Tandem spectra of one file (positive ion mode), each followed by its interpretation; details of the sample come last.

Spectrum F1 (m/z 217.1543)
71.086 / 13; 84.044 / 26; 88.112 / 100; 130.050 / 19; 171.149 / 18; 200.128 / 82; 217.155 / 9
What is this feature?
C10H21N2O3+; most likely C10H20N2O3 as [M+H]+. No structure assigned. Estimated probability 1.00. RT 225 s.
Peaks: 71.086 = C5H11+; 84.044 = C4H6NO+; 88.112 = C5H14N+; 130.050 = C5H8NO3+; 171.149 = C9H19N2O+; 200.128 = C10H18NO3+; 217.155 = precursor
Ranked candidates for C10H20N2O3 [M+H]+: 0.17 2-amino-5-oxo-5-(pentylamino)pentanoic acid, CCCCCNC(=O)CCC(N)C(=O)O; 0.08 CC(C)CCNC(=O)CCC(N)C(=O)O (in silico); 0.05 2-amino-5-(2-methylbutylamino)-5-oxopentanoic acid, CCC(C)CNC(=O)CCC(N)C(=O)O (in silico); 0.70 other

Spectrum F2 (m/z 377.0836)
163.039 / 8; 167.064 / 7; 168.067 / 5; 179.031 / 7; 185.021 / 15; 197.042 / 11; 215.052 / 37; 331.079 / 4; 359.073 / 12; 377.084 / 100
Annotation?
Level 2: Chlorogenic Acid | C16H18O9 | [M+Na]+ | O=C(C=Cc1ccc(O)c(O)c1)OC1CC(O)(C(=O)O)CC(O)C1O. RT 226 s.
Peaks: 163.039 = C9H7O3+ caffeoyl acylium; 179.031 = C7H8NaO4+; 185.021 = C9H6NaO3+; 197.042 = C7H10NaO5+; 215.052 = C7H12NaO6+; 359.073 = C16H16NaO8+; 377.084 = precursor

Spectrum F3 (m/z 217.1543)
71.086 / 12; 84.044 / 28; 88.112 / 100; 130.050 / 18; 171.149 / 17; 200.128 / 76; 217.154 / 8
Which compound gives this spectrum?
C10H21N2O3+; most likely C10H20N2O3 as [M+H]+. No structure assigned. Estimated probability 1.00. RT 228 s.
Peaks: 71.086 = C5H11+; 84.044 = C4H6NO+; 88.112 = C5H14N+; 130.050 = C5H8NO3+; 171.149 = C9H19N2O+; 200.128 = C10H18NO3+; 217.154 = precursor
Ranked candidates for C10H20N2O3 [M+H]+: 0.17 2-amino-5-oxo-5-(pentylamino)pentanoic acid, CCCCCNC(=O)CCC(N)C(=O)O; 0.08 CC(C)CCNC(=O)CCC(N)C(=O)O (in silico); 0.05 2-amino-5-(2-methylbutylamino)-5-oxopentanoic acid, CCC(C)CNC(=O)CCC(N)C(=O)O (in silico); 0.70 other

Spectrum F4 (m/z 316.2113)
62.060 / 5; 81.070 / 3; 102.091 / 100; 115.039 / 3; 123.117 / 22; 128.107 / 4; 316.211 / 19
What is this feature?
C16H30NO5+; most likely C16H29NO5 as [M+H]+. No structure assigned. Class: Fatty Acyls. Estimated probability 0.91. RT 228 s.
Peaks: 62.060 = C2H8NO+; 102.091 = C5H12NO+; 123.117 = C9H15+; 316.211 = precursor
Ranked candidates for C16H29NO5 [M+H]+: 0.11 COC(=O)CCC(=O)OCCN1C(C)(C)CC(O)CC1(C)C; 0.03 CC1(C)CC(OC(=O)CCCC(=O)O)CC(C)(C)N1CCO (in silico); 0.03 COC(=O)CCC(=O)OC1CC(C)(C)N(CCO)C(C)(C)C1 (in silico); 0.83 other

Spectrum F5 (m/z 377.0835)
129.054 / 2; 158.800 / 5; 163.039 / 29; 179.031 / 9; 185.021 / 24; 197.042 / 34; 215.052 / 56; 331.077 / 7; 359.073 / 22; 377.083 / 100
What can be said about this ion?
Putatively Chlorogenic Acid (C16H18O9, [M+Na]+): O=C(C=Cc1ccc(O)c(O)c1)OC1CC(O)(C(=O)O)CC(O)C1O. RT 229 s.
Peaks: 163.039 = C9H7O3+ caffeoyl acylium; 179.031 = C7H8NaO4+; 185.021 = C9H6NaO3+; 197.042 = C7H10NaO5+; 215.052 = C7H12NaO6+; 359.073 = C16H16NaO8+; 377.083 = precursor

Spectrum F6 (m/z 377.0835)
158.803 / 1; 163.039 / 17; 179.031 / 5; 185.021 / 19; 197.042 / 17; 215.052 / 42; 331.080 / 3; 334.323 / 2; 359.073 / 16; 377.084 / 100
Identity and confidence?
Level 2: Chlorogenic Acid | C16H18O9 | [M+Na]+ | O=C(C=Cc1ccc(O)c(O)c1)OC1CC(O)(C(=O)O)CC(O)C1O A positional isomer or stereoisomer could give the same spectrum. RT 232 s.
Peaks: 163.039 = C9H7O3+ caffeoyl acylium; 179.031 = C7H8NaO4+; 185.021 = C9H6NaO3+; 197.042 = C7H10NaO5+; 215.052 = C7H12NaO6+; 359.073 = C16H16NaO8+; 377.084 = precursor

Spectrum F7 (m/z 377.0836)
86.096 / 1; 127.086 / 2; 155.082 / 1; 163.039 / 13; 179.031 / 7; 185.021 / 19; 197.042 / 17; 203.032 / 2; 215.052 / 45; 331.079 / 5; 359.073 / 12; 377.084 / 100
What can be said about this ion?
C16H18O9, seen as [M+Na]+. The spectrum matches Chlorogenic Acid, O=C(C=Cc1ccc(O)c(O)c1)OC1CC(O)(C(=O)O)CC(O)C1O (MSI level 2). Regioisomers cannot be ruled out by MS2. RT 234 s.
Peaks: 163.039 = C9H7O3+ caffeoyl acylium; 179.031 = C7H8NaO4+; 185.021 = C9H6NaO3+; 197.042 = C7H10NaO5+; 215.052 = C7H12NaO6+; 359.073 = C16H16NaO8+; 377.084 = precursor

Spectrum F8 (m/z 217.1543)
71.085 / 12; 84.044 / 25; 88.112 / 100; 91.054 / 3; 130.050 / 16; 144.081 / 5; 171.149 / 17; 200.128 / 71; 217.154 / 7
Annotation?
C10H21N2O3+; most likely C10H20N2O3 as [M+H]+. No structure assigned. Class: Carboxylic acids and derivatives. Estimated probability 1.00. RT 234 s.
Peaks: 71.085 = C5H11+; 84.044 = C4H6NO+; 88.112 = C5H14N+; 130.050 = C5H8NO3+; 171.149 = C9H19N2O+; 200.128 = C10H18NO3+; 217.154 = precursor
Ranked candidates for C10H20N2O3 [M+H]+: 0.17 2-amino-5-oxo-5-(pentylamino)pentanoic acid, CCCCCNC(=O)CCC(N)C(=O)O; 0.08 CC(C)CCNC(=O)CCC(N)C(=O)O (in silico); 0.05 2-amino-5-(2-methylbutylamino)-5-oxopentanoic acid, CCC(C)CNC(=O)CCC(N)C(=O)O (in silico); 0.70 other

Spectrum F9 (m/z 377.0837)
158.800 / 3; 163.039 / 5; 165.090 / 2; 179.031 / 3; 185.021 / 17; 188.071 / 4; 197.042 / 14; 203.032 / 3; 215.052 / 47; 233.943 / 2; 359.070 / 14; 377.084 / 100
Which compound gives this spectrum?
[M+Na]+ of Chlorogenic Acid (C16H18O9); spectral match. O=C(C=Cc1ccc(O)c(O)c1)OC1CC(O)(C(=O)O)CC(O)C1O. RT 237 s.
Peaks: 163.039 = C9H7O3+ caffeoyl acylium; 179.031 = C7H8NaO4+; 185.021 = C9H6NaO3+; 197.042 = C7H10NaO5+; 215.052 = C7H12NaO6+; 377.084 = precursor

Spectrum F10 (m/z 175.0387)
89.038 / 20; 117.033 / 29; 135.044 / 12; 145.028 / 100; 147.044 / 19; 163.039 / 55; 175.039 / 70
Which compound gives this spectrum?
The ion is C10H7O3+. Estimated probability 1.00. RT 242 s.
Peaks: 89.038 = C7H5+; 117.033 = C8H5O+; 145.028 = C9H5O2+; 147.044 = C9H7O2+; 175.039 = precursor

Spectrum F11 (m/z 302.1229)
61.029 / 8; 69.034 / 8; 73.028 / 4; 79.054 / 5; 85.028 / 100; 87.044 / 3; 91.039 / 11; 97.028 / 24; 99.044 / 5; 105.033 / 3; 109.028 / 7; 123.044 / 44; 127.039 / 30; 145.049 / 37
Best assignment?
The ion is C13H20NO7+. Estimated probability 1.00. RT 245 s.
Peaks: 61.029 = C2H5O2+; 69.034 = C4H5O+; 79.054 = C6H7+; 85.028 = C4H5O2+; 91.039 = C3H7O3+; 97.028 = C5H5O2+; 99.044 = C5H7O2+; 109.028 = C6H5O2+; 123.044 = C7H7O2+; 127.039 = C6H7O3+; 145.049 = C6H9O4+

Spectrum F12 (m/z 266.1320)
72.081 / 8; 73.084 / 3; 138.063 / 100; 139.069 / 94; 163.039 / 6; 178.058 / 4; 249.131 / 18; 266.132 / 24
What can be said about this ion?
Unassigned. RT 247 s.

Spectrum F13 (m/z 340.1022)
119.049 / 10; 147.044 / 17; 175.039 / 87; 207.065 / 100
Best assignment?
The ion is C15H18NO8+. Estimated probability 1.00. RT 249 s.
Peaks: 119.049 = C8H7O+; 147.044 = C9H7O2+; 175.039 = C10H7O3+; 207.065 = C11H11O4+

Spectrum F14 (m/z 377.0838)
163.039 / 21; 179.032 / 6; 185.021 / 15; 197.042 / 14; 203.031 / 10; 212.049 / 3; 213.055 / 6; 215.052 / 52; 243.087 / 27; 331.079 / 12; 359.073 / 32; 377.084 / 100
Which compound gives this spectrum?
[M+Na]+ of C16H18O9: Chlorogenic Acid, O=C(C=Cc1ccc(O)c(O)c1)OC1CC(O)(C(=O)O)CC(O)C1O, or an isomer much like it. Estimated probability 0.99. RT 251 s.
Peaks: 163.039 = C9H7O3+; 179.032 = C7H8NaO4+; 185.021 = C9H6NaO3+; 197.042 = C7H10NaO5+; 203.031 = C9H8NaO4+; 213.055 = C13H9O3+; 215.052 = C7H12NaO6+; 359.073 = C16H16NaO8+; 377.084 = precursor
Ranked candidates for C16H18O9 [M+Na]+: 0.41 Chlorogenic Acid, O=C(C=Cc1ccc(O)c(O)c1)OC1CC(O)(C(=O)O)CC(O)C1O; 0.23 Cryptochlorogenic acid, O=C(C=Cc1ccc(O)c(O)c1)OC1C(O)CC(O)(C(=O)O)CC1O; 0.06 1-Caffeoylquinic acid, O=C(C=Cc1ccc(O)c(O)c1)OC1(C(=O)O)CC(O)C(O)C(O)C1; 0.05 O=C(C=Cc1ccc(O)c(O)c1)OC1CC(O)CC(O)(C(=O)O)C1O; 0.04 O=C(C=Cc1cccc(O)c1O)OC1C(O)CC(O)(C(=O)O)CC1O; 0.21 other

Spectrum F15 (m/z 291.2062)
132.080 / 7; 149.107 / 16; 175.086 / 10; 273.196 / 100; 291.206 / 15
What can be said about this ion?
C17H27N2O2+; most likely C17H26N2O2 as [M+H]+. No structure assigned. Estimated probability 1.00. RT 260 s.
Peaks: 132.080 = C9H10N+; 149.107 = C9H13N2+; 175.086 = C10H11N2O+; 273.196 = C17H25N2O+; 291.206 = precursor

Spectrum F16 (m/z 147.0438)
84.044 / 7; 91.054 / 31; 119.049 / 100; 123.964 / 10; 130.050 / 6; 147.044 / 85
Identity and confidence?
The ion is C9H7O2+. May be an in-source fragment. Estimated probability 1.00. RT 263 s.
Peaks: 91.054 = C7H7+; 119.049 = C8H7O+; 147.044 = precursor

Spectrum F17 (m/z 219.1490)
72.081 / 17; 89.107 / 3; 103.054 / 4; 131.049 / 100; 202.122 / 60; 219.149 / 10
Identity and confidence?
The ion is C13H19N2O+. Estimated probability 1.00. RT 268 s.
Peaks: 72.081 = C4H10N+; 131.049 = C9H7O+; 202.122 = C13H16NO+; 219.149 = precursor

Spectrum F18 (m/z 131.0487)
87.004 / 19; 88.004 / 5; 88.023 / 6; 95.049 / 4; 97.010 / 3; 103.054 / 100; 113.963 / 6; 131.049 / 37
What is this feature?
The ion is C9H7O+. May be an in-source fragment. Estimated probability 0.99. RT 268 s.
Peaks: 103.054 = C8H7+; 131.049 = precursor

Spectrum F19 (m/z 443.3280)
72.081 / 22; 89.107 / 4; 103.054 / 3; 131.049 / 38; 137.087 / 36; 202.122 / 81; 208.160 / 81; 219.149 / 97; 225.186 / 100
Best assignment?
Unassigned. RT 269 s.

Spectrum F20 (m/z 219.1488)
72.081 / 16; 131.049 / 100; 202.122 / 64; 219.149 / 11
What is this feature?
The ion is C13H19N2O+. Estimated probability 1.00. RT 270 s.
Peaks: 72.081 = C4H10N+; 131.049 = C9H7O+; 202.122 = C13H16NO+; 219.149 = precursor

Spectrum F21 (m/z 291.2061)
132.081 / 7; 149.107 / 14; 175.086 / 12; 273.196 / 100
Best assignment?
C17H27N2O2+; most likely C17H26N2O2 as [M+H]+. No structure assigned. Estimated probability 1.00. RT 275 s.
Peaks: 132.081 = C9H10N+; 149.107 = C9H13N2+; 175.086 = C10H11N2O+; 273.196 = C17H25N2O+

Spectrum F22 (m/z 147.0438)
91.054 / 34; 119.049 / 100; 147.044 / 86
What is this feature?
The ion is C9H7O2+. Estimated probability 1.00. RT 278 s.
Peaks: 91.054 = C7H7+; 119.049 = C8H7O+; 147.044 = precursor

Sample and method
Organism: Nicotiana benthamiana
MS platform: Q Exactive
Study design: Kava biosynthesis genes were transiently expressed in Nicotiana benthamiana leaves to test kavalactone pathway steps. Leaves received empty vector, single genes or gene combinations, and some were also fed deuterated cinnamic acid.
Sample metadata: treatment: fed cinnamic acid-d6; genotype: transient expression of PmSPS1, KOMT1 and CYP719A26
Dataset: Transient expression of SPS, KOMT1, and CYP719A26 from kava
